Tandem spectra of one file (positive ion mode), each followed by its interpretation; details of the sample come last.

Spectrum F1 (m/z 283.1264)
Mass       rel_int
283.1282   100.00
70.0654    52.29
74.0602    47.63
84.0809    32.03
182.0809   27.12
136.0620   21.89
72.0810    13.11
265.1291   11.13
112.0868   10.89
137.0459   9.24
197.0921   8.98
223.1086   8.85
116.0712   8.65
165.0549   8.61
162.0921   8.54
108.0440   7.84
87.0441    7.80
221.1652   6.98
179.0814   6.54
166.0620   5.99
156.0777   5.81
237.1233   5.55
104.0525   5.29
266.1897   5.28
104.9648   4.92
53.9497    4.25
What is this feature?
The ion is C11H20N2NaO5+. Another ion of the same compound would help confirm this. Observed at 27 s.
Annotated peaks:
- 70.0654: C4H8N+
- 72.0810: C4H10N+
- 74.0602: C3H8NO+
- 84.0809: C5H10N+
- 87.0441: C4H7O2+
- 108.0440: C6H6NO+
- 116.0712: C5H10NO2+
- 162.0921: C10H12NO+
- 165.0549: C9H9O3+
- 179.0814: C9H11N2O2+
- 182.0809: C9H12NO3+
- 197.0921: C9H13N2O3+ loss of C2H7NaO2
- 223.1086: C11H15N2O3+ loss of H5NaO2
- 283.1282: precursor

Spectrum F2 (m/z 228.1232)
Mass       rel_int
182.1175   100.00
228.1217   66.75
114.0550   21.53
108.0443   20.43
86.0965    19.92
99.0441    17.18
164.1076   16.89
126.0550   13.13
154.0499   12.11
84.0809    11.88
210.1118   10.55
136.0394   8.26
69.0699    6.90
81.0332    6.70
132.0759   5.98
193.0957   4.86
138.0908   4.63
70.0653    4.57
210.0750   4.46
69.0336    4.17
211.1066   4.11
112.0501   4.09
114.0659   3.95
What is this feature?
The ion is C11H18NO4+. Observed at 24 s.
Annotated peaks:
- 69.0336: C4H5O+
- 69.0699: C5H9+
- 70.0653: C4H8N+
- 81.0332: C5H5O+
- 84.0809: C5H10N+
- 86.0965: C5H12N+
- 99.0441: C5H7O2+
- 108.0443: C6H6NO+
- 114.0550: C5H8NO2+
- 126.0550: C6H8NO2+
- 138.0908: C8H12NO+ loss of C3H6O3
- 154.0499: C7H8NO3+ loss of C4H10O
- 164.1076: C10H14NO+ loss of CH2O2 + H2O
- 182.1175: C10H16NO2+ loss of CH2O2
- 210.1118: C11H16NO3+ loss of H2O
- 228.1217: precursor

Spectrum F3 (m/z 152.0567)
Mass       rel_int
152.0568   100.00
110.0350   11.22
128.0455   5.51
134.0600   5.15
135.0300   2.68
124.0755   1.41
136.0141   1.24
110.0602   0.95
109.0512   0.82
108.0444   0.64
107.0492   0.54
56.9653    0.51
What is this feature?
The ion is C5H6N5O+. Observed at 24 s.
Annotated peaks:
- 109.0512: C4H5N4+ loss of HNCO
- 110.0350: C4H4N3O+ loss of CH2N2
- 135.0300: C5H3N4O+ loss of NH3
- 152.0568: precursor

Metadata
Source: Mus musculus
MS platform: Q Exactive
Study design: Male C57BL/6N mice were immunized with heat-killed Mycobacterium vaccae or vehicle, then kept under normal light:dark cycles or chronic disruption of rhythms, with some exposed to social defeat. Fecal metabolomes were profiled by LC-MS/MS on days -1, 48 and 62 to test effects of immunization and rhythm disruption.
Sample: method: C18 reverse phase, positive mode, Q Exactive; setting: chronic disruption of rhythms; material: feces; treatment: heat-killed Mycobacterium vaccae immunization (vs vehicle); latitude and longitude as deposited: 40.10 N, 107.25 W; strain: C57BL/6N; social defeat: SD; time: day -1
Dataset: ONR Primary - Stool
